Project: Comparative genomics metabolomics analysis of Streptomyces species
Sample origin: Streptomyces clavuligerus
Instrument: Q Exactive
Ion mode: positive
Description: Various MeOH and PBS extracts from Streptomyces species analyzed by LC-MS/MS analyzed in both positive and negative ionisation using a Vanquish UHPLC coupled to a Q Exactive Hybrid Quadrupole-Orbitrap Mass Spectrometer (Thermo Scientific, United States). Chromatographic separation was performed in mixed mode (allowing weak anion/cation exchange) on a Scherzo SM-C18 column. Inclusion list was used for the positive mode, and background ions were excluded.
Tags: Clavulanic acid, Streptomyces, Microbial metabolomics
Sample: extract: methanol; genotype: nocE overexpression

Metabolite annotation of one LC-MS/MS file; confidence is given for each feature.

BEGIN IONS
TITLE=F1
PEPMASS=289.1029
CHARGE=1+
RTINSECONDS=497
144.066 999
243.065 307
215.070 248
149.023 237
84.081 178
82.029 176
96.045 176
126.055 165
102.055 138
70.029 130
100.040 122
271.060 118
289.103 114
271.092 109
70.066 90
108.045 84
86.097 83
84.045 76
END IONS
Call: Ion formula C11H17N2O7+; adduct and structure open. (p = 0.99).
Assigned peaks: 289.103: precursor; 271.092: C11H15N2O6+ loss of H2O; 149.023: C8H5O3+ loss of C3H12N2O4; 144.066: C6H10NO3+ loss of C5H7NO4; 126.055: C6H8NO2+ loss of C5H9NO5; 108.045: C6H6NO+ loss of C5H11NO6; 102.055: C4H8NO2+ loss of C7H9NO5; 100.040: C4H6NO2+ loss of C7H11NO5; 96.045: C5H6NO+ loss of C6H11NO6; 86.097: C5H12N+; 84.081: C5H10N+; 84.045: C4H6NO+; 82.029: C4H4NO+; 70.066: C4H8N+; 70.029: C3H4NO+

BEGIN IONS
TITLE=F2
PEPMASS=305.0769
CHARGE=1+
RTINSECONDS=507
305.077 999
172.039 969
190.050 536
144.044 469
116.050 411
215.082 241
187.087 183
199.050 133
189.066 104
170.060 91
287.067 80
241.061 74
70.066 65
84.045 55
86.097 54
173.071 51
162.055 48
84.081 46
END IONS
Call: Likely formula C14H12N2O6 ([M+H]+, ion C14H13N2O6+). Class: Carboxylic acids and derivatives. (p = 0.98).
Ranked candidates for C14H12N2O6 [M+H]+: 2-(2-oxo-1,2-dihydroquinoline-4-carboxamido)succinic acid, O=C(O)CC(NC(=O)c1cc(O)nc2ccccc12)C(=O)O 0.17; other 0.83
Assigned peaks: 305.077: precursor; 287.067: C14H11N2O5+ loss of H2O; 241.061: C13H9N2O3+ loss of CH2O2 + H2O; 215.082: C12H11N2O2+ loss of C2H2O4; 199.050: C11H7N2O2+ loss of C3H6O4; 190.050: C10H8NO3+ loss of C4H5NO3; 189.066: C10H9N2O2+ loss of C4H4O4; 187.087: C11H11N2O+ loss of C3H2O5; 173.071: C10H9N2O+ loss of C4H4O5; 172.039: C10H6NO2+ loss of C4H7NO4; 170.060: C11H8NO+ loss of C3H5NO5; 162.055: C9H8NO2+ loss of C5H5NO4; 144.044: C9H6NO+ loss of C5H7NO5; 116.050: C8H6N+ loss of C6H7NO6; 84.045: C4H6NO+; 70.066: C4H8N+

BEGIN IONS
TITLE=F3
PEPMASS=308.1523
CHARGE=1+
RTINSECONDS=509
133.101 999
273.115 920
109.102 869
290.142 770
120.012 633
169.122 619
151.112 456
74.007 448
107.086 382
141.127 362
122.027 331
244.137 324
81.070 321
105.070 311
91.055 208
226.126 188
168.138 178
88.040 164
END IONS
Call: Likely formula C13H25NO5S ([M+H]+, ion C13H26NO5S+). (p = 0.97).
Assigned peaks: 290.142: C13H24NO4S+ loss of H2O; 273.115: C13H21O4S+ loss of H2O + NH3; 244.137: C12H22NO2S+ loss of CH2O2 + H2O; 226.126: C12H20NOS+ loss of CH6O4; 169.122: C10H17O2+ loss of C3H9NO3S; 168.138: C10H18NO+ loss of C3H8O4S; 151.112: C10H15O+ loss of C3H11NO4S; 141.127: C9H17O+ loss of C4H9NO4S; 133.101: C10H13+ loss of C3H13NO5S; 122.027: C3H8NO2S+ loss of C10H18O3; 120.012: C3H6NO2S+ loss of C10H20O3; 109.102: C8H13+ loss of C5H13NO5S; 107.086: C8H11+; 105.070: C8H9+; 91.055: C7H7+; 88.040: C3H6NO2+; 81.070: C6H9+; 74.007: C2H4NS+

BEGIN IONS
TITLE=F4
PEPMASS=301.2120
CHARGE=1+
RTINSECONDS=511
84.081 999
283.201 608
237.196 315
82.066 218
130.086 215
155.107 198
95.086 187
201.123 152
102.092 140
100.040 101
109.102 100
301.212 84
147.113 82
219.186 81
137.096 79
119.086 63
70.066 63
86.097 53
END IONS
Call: Likely formula C15H28N2O4 ([M+H]+, ion C15H29N2O4+). (p = 0.84).
Assigned peaks: 301.212: precursor; 283.201: C15H27N2O3+ loss of H2O; 237.196: C14H25N2O+ loss of CH2O2 + H2O; 219.186: C14H23N2+ loss of CH6O4; 201.123: C9H17N2O3+ loss of C6H12O; 155.107: C9H15O2+ loss of C6H14N2O2; 147.113: C6H15N2O2+ loss of C9H14O2; 137.096: C9H13O+ loss of C6H16N2O3; 130.086: C6H12NO2+ loss of C9H17NO2; 119.086: C9H11+ loss of C6H18N2O4; 109.102: C8H13+ loss of C7H16N2O4; 102.092: C5H12NO+ loss of C10H17NO3; 100.040: C4H6NO2+; 95.086: C7H11+; 86.097: C5H12N+; 84.081: C5H10N+; 82.066: C5H8N+; 70.066: C4H8N+

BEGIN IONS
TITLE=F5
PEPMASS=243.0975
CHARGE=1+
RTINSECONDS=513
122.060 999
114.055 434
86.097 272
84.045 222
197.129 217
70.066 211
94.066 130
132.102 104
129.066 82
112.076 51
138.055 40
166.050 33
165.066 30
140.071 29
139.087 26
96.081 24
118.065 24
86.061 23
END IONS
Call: Ion formula C10H15N2O5+; adduct and structure open. (p = 0.99).
Assigned peaks: 138.055: C7H8NO2+ loss of C3H7NO3; 129.066: C5H9N2O2+ loss of C5H6O3; 122.060: C7H8NO+ loss of C3H7NO4; 114.055: C5H8NO2+ loss of C5H7NO3; 112.076: C6H10NO+ loss of C4H5NO4; 94.066: C6H8N+ loss of C4H7NO5; 86.097: C5H12N+ loss of C5H3NO5; 84.045: C4H6NO+ loss of C6H9NO4; 70.066: C4H8N+ loss of C6H7NO5

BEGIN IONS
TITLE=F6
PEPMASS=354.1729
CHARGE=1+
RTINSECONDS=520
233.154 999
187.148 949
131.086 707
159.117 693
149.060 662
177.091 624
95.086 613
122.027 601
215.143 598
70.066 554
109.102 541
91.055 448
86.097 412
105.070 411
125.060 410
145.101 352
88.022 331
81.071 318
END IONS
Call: Unassigned.

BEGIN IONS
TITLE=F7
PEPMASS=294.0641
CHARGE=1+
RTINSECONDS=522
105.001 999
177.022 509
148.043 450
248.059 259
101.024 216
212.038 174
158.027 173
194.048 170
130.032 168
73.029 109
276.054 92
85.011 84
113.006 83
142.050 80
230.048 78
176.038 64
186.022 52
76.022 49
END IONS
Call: Likely formula C10H15NO7S ([M+H]+, ion C10H16NO7S+). Class: Carboxylic acids and derivatives. (p = 1.00).
Ranked candidates for C10H15NO7S [M+H]+: O=C(O)CCSCC(NC(=O)CCC(=O)O)C(=O)O (in silico) 0.11; NC(CSCCC(=O)OC(=O)CCC(=O)O)C(=O)O (in silico) 0.03; other 0.86
Assigned peaks: 276.054: C10H14NO6S+ loss of H2O; 248.059: C9H14NO5S+ loss of CH2O2; 230.048: C9H12NO4S+ loss of CH2O2 + H2O; 212.038: C9H10NO3S+ loss of CH6O4; 194.048: C6H12NO4S+ loss of C4H4O3; 186.022: C7H8NO3S+ loss of C3H8O4; 177.022: C6H9O4S+ loss of C4H7NO3; 176.038: C6H10NO3S+ loss of C4H6O4; 158.027: C6H8NO2S+ loss of C4H8O5; 148.043: C5H10NO2S+ loss of C5H6O5; 142.050: C6H8NO3+ loss of C4H8O4S; 130.032: C5H8NOS+ loss of C5H8O6; 113.006: C5H5OS+ loss of C5H11NO6; 105.001: C3H5O2S+ loss of C7H11NO5; 101.024: C4H5O3+ loss of C6H11NO4S; 85.011: C4H5S+; 76.022: C2H6NS+; 73.029: C3H5O2+

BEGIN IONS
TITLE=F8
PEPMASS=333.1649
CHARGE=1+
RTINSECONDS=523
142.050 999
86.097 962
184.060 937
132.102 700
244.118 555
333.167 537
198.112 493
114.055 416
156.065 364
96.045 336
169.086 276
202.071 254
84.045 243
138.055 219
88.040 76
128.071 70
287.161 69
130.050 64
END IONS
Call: Likely formula C14H24N2O7 ([M+H]+, ion C14H25N2O7+). Class: Carboxylic acids and derivatives. (p = 0.98).
Assigned peaks: 333.167: precursor; 287.161: C13H23N2O5+ loss of CH2O2; 244.118: C11H18NO5+ loss of C3H7NO2; 202.071: C8H12NO5+ loss of C6H13NO2; 198.112: C10H16NO3+ loss of C4H9NO4; 184.060: C8H10NO4+ loss of C6H15NO3; 169.086: C9H13O3+ loss of C5H12N2O4; 156.065: C7H10NO3+ loss of C7H15NO4; 142.050: C6H8NO3+ loss of C8H17NO4; 138.055: C7H8NO2+ loss of C7H17NO5; 132.102: C6H14NO2+; 130.050: C5H8NO3+; 128.071: C6H10NO2+; 114.055: C5H8NO2+; 96.045: C5H6NO+; 88.040: C3H6NO2+; 86.097: C5H12N+; 84.045: C4H6NO+
